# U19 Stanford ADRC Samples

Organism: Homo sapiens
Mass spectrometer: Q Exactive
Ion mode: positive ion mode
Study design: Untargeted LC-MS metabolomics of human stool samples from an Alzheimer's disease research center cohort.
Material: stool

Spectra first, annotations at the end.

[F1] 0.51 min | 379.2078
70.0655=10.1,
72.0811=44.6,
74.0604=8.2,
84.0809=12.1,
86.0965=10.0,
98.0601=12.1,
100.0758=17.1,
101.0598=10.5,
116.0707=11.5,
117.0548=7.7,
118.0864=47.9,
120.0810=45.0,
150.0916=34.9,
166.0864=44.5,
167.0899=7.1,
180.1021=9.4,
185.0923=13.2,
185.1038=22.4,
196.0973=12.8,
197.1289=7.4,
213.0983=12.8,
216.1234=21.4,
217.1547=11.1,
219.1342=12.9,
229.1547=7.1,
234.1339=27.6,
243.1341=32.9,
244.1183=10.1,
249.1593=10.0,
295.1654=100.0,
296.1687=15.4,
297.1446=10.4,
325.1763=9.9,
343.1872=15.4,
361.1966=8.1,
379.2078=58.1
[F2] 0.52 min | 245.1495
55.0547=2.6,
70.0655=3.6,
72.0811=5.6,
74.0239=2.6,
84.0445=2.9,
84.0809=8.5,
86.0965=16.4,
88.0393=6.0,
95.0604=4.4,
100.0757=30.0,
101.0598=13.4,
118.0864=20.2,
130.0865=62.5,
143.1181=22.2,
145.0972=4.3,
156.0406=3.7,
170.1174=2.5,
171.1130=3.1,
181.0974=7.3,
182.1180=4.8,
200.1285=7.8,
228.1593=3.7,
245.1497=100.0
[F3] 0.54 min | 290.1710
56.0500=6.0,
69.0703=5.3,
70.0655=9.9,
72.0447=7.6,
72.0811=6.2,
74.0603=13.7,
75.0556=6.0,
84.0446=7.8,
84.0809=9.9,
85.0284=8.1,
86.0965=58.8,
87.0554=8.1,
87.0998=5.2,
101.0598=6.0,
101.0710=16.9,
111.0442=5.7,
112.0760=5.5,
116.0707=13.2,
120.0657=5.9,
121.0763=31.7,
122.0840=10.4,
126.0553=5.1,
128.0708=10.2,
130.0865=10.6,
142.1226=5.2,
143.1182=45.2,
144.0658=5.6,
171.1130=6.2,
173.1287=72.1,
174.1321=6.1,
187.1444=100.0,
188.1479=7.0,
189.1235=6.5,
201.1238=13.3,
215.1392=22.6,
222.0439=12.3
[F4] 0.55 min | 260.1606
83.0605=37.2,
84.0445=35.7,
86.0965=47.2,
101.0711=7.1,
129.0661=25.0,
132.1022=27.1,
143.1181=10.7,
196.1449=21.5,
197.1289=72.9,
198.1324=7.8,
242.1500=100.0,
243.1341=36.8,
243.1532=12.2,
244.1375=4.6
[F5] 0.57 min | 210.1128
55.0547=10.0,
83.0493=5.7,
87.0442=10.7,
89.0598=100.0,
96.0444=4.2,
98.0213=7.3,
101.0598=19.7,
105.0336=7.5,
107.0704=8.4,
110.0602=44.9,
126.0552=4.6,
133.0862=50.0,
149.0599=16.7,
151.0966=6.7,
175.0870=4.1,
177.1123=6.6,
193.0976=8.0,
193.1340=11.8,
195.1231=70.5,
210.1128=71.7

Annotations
F1 (379.2078): Likely formula C16H30N2O8 ([M+H]+, ion C16H31N2O8+).
Chance of each structure for C16H30N2O8 [M+H]+: CC(C)C(NC(=O)C(NCC(=O)C(O)C(O)C(O)CO)C(C)C)C(=O)O (in silico) 14%; none of these 86%
F2 (245.1495): Likely formula C11H20N2O4 ([M+H]+, ion C11H21N2O4+). Class: Carboxylic acids and derivatives.
F3 (290.1710): Likely formula C12H23N3O5 ([M+H]+, ion C12H24N3O5+).
Chance of each structure for C12H23N3O5 [M+H]+: Gly-Leu-Thr, CC(C)CC(NC(=O)CN)C(=O)NC(C(=O)O)C(C)O 8%; Gly-Ile-Thr, CCC(C)C(NC(=O)CN)C(=O)NC(C(=O)O)C(C)O 4%; none of these 88%
F4 (260.1606): Peaks explained: 242.1500 C11H20N3O3+, 197.1289 C10H17N2O2+, 86.0965 C5H12N+, 83.0605 C4H7N2+. Likely formula C11H21N3O4 ([M+H]+, ion C11H22N3O4+). Class: Carboxylic acids and derivatives.
Chance of each structure for C11H21N3O4 [M+H]+: Gln-Ile, CCC(C)C(NC(=O)C(N)CCC(N)=O)C(=O)O 10%; Gln-Leu, CC(C)CC(NC(=O)C(N)CCC(N)=O)C(=O)O 6%; none of these 84%
F5 (210.1128): Fragments: 149.0599 C9H9O2+, 110.0602 C6H8NO+, 101.0598 C5H9O2+, 87.0442 C4H7O2+. Ion formula C11H16NO3+; adduct and structure open.
